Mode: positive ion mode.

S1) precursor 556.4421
major, over 30%: m/z 89.060 [C4H9O2+], 133.086 [C6H13O3+]
moderate, 5 to 30%: m/z 85.102 [C6H13+], 87.045 [C4H7O2+], 97.102 [C7H13+], 117.091 [C6H13O2+], 177.112 [C8H17O4+], 257.247, 371.227, 539.413
-> Ion formula C28H62NO9+; adduct and structure open. Likely class: Organooxygen compounds. Observed at 11.6 min.

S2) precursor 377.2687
major, over 30%: m/z 149.096 [C10H13O+], 163.076 [C10H11O2+], 163.148 [C12H19+], 175.112 [C12H15O+], 259.191 [C14H27O4+], 261.185 [C17H25O2+], 289.217 [C19H29O2+ (loss of C4H8O2)], 345.243 [C22H33O3+ (loss of CH4O)]
moderate, 5 to 30%: m/z 81.071 [C6H9+], 95.086 [C7H11+]
-> Ion formula C23H37O4+; adduct and structure open. Observed at 11.4 min.

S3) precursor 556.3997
major, over 30%: m/z 84.045 [C4H6NO+], 145.101, 159.117 [C12H15+], 173.133 [C13H17+], 395.332 [C28H43O+], 437.342 [C30H45O2+]
moderate, 5 to 30%: m/z 81.071 [C6H9+], 95.086 [C7H11+], 102.056 [C4H8NO2+], 157.101 [C12H13+]
-> Ion formula C34H54NO5+; adduct and structure open. Observed at 11.5 min.

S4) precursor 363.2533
major, over 30%: m/z 289.216 [C19H29O2+ (loss of C3H6O2)]
moderate, 5 to 30%: m/z 149.096 [C10H13O+], 163.075 [C10H11O2+], 175.112 [C12H15O+], 191.107 [C12H15O2+], 345.243 [C22H33O3+ (loss of H2O)]
minor, up to 5%: m/z 81.071 [C6H9+], 95.086 [C7H11+], 107.086 [C8H11+], 317.247
-> Ion formula C22H35O4+; adduct and structure open. Observed at 10.9 min.

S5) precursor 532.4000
major, over 30%: m/z 81.071 [C6H9+], 84.045 [C4H6NO+], 85.029 [C4H5O2+], 95.086 [C7H11+], 102.055 [C4H8NO2+], 109.102 [C8H13+], 413.342 [C28H45O2+], 431.352 [C28H47O3+]
moderate, 5 to 30%: m/z 107.086 [C8H11+], 135.117 [C10H15+]
-> Ion formula C32H54NO5+; adduct and structure open. Observed at 11.3 min.

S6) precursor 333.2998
major, over 30%: m/z 89.060
moderate, 5 to 30%: m/z 85.102 [C6H13+], 133.086, 151.097 [C6H15O4+]
minor, up to 5%: m/z 83.086, 97.102, 99.044, 107.071, 117.091, 119.086
-> Ion formula C19H41O4+; adduct and structure open. Likely class: Organooxygen compounds. Observed at 11.1 min.

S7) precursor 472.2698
major, over 30%: m/z 91.055 [C7H7+], 111.117 [C8H15+]
moderate, 5 to 30%: m/z 199.169 [C12H23O2+]
minor, up to 5%: m/z 83.086, 109.102, 119.086, 127.112, 131.086, 149.024, 257.081
-> Ion formula C27H38NO6+; adduct and structure open. Likely class: Benzene and substituted derivatives. Observed at 11.0 min.

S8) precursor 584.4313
major, over 30%: m/z 81.071 [C6H9+], 84.045 [C4H6NO+], 95.086 [C7H11+], 107.086 [C8H11+], 109.102 [C8H13+], 121.102 [C9H13+], 149.133 [C11H17+], 159.117 [C12H15+], 189.164 [C14H21+], 483.383
-> Ion formula C36H58NO5+; adduct and structure open. Likely class: Prenol lipids. Observed at 11.8 min.

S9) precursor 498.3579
major, over 30%: m/z 84.045 [C4H6NO+], 95.086 [C7H11+], 102.055 [C4H8NO2+], 107.086 [C8H11+], 109.102 [C8H13+], 121.101 [C9H13+], 123.117 [C9H15+], 135.117 [C10H15+], 149.133 [C11H17+], 191.180 [C14H23+]
-> Ion formula C31H48NO4+; adduct and structure open. Observed at 11.7 min.

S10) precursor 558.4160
major, over 30%: m/z 81.071 [C6H9+], 84.045 [C4H6NO+], 85.029 [C4H5O2+], 95.086 [C7H11+], 102.055 [C4H8NO2+], 107.086 [C8H11+], 109.102 [C8H13+], 135.117 [C10H15+], 145.101, 159.117 [C12H15+]
-> Ion formula C34H56NO5+; adduct and structure open. Observed at 11.4 min.

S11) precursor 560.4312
major, over 30%: m/z 81.071 [C6H9+], 84.045 [C4H6NO+], 85.029 [C4H5O2+], 95.086 [C7H11+], 102.055 [C4H8NO2+], 109.102 [C8H13+], 441.373 [C30H49O2+]
moderate, 5 to 30%: m/z 107.086 [C8H11+], 121.065 [C8H9O+], 161.133 [C12H17+]
-> Ion formula C34H58NO5+; adduct and structure open. Observed at 11.8 min.

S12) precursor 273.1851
major, over 30%: m/z 273.185 [C18H25O2+ (precursor)]
moderate, 5 to 30%: m/z 85.029 [C4H5O2+], 105.070 [C8H9+], 107.086 [C8H11+], 119.086 [C9H11+], 133.102 [C10H13+], 175.148 [C13H19+ (loss of C5H6O2)], 213.164 [C16H21+ (loss of C2H4O2)], 217.159 [C15H21O+ (loss of C3H4O)], 255.175 [C18H23O+ (loss of H2O)]
-> Ion formula C18H25O2+; adduct and structure open. Observed at 10.9 min.

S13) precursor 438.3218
major, over 30%: m/z 85.102 [C6H13+], 89.060, 103.039 [C4H7O3+], 103.076 [C5H11O2+], 133.086, 239.148, 420.309, 421.357
moderate, 5 to 30%: m/z 87.045 [C4H7O2+], 95.086 [C7H11+]
-> Ion formula C25H44NO5+; adduct and structure open. Observed at 10.8 min.

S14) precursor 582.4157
major, over 30%: m/z 81.071 [C6H9+], 84.045 [C4H6NO+], 95.086 [C7H11+], 107.086 [C8H11+], 109.102 [C8H13+], 121.102 [C9H13+], 135.117 [C10H15+], 145.101, 147.117 [C11H15+], 159.117 [C12H15+]
-> Ion formula C36H56NO5+; adduct and structure open. Observed at 11.5 min.

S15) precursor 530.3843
major, over 30%: m/z 81.071 [C6H9+], 84.045 [C4H6NO+], 95.086 [C7H11+], 102.056 [C4H8NO2+], 145.101, 159.117 [C12H15+], 173.133 [C13H17+], 411.327 [C28H43O2+]
moderate, 5 to 30%: m/z 85.029 [C4H5O2+], 157.101 [C12H13+]
-> Ion formula C32H52NO5+; adduct and structure open. Observed at 11.2 min.

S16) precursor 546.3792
major, over 30%: m/z 81.071 [C6H9+], 84.045 [C4H6NO+], 85.029 [C4H5O2+], 95.086 [C7H11+], 102.056 [C4H8NO2+], 107.086 [C8H11+], 109.102 [C8H13+], 409.310, 427.321 [C28H43O3+], 445.332 [C28H45O4+]
-> Ion formula C32H52NO6+; adduct and structure open. Observed at 11.1 min.

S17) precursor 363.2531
major, over 30%: m/z 149.024 [C8H5O3+]
moderate, 5 to 30%: m/z 89.060
minor, up to 5%: m/z 85.102, 99.117, 121.029, 133.086, 167.034, 195.123, 303.269, 331.264
-> Ion formula C22H35O4+; adduct and structure open. Likely class: Benzene and substituted derivatives. Observed at 11.3 min.

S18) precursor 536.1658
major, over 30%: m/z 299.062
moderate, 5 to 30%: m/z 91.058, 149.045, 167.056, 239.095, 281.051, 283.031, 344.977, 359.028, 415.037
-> Unknown. Observed at 11.6 min.

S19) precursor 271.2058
major, over 30%: m/z 271.206 [C19H27O+ (precursor)]
moderate, 5 to 30%: m/z 121.101 [C9H13+], 175.112 [C12H15O+ (loss of C7H12)], 187.112 [C13H15O+ (loss of C6H12)], 189.128 [C13H17O+ (loss of C6H10)], 201.128 [C14H17O+ (loss of C5H10)], 215.143
minor, up to 5%: m/z 95.086 [C7H11+], 109.102 [C8H13+], 201.091
-> Ion formula C19H27O+; adduct and structure open. Observed at 11.0 min.

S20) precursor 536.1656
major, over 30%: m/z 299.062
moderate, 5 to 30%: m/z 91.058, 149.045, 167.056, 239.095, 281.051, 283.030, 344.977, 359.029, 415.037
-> No confident match or formula. Observed at 11.7 min.

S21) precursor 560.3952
major, over 30%: m/z 81.071 [C6H9+], 84.045 [C4H6NO+], 85.029 [C4H5O2+], 95.086 [C7H11+], 102.055 [C4H8NO2+], 109.101 [C8H13+], 459.347
moderate, 5 to 30%: m/z 107.086 [C8H11+], 159.117 [C12H15+], 427.320
-> Ion formula C33H54NO6+; adduct and structure open. Observed at 11.6 min.

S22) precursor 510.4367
major, over 30%: m/z 89.060, 133.086
moderate, 5 to 30%: m/z 85.102 [C6H13+], 177.113, 283.175, 430.324, 493.413 [C27H57O7+ (loss of NH3)]
minor, up to 5%: m/z 97.102 [C7H13+], 117.092, 343.323
-> C27H60NO7+; most likely C27H56O7 as [M+NH4]+. No structure assigned. Likely class: Organooxygen compounds. Observed at 11.5 min.
Candidates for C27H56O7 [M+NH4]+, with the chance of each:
  CCCCCCCCCCCCCCCOCCOCCOCCOCCOCCOCCO, p=0.50
  something else, p=0.50

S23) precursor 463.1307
major, over 30%: m/z 223.064, 225.043, 299.062 [C16H13NO3S+•]
moderate, 5 to 30%: m/z 91.058 [C4H11S+], 167.056, 227.023, 281.051 [C16H11NO2S+•], 283.030 [C15H9NO3S+•], 285.010, 355.071 [C19H10F3N2O2+]
-> [M+H-2H2O]+ of C23H25F3N2O5S; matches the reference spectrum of S(=O)(=O)(c1cccc2c1CC(C(=O)O)C2)N1C(C)CN(c2ccc(OC(F)(F)F)cc2)CC1C. Observed at 10.9 min.

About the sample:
Source given for the study: environmental samples
Acquired on: Q Exactive
Study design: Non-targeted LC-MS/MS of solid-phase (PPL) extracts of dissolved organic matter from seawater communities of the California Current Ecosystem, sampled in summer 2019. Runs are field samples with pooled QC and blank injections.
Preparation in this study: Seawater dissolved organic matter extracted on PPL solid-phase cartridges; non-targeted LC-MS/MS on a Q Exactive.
Extract: PPL solid-phase extraction
Material: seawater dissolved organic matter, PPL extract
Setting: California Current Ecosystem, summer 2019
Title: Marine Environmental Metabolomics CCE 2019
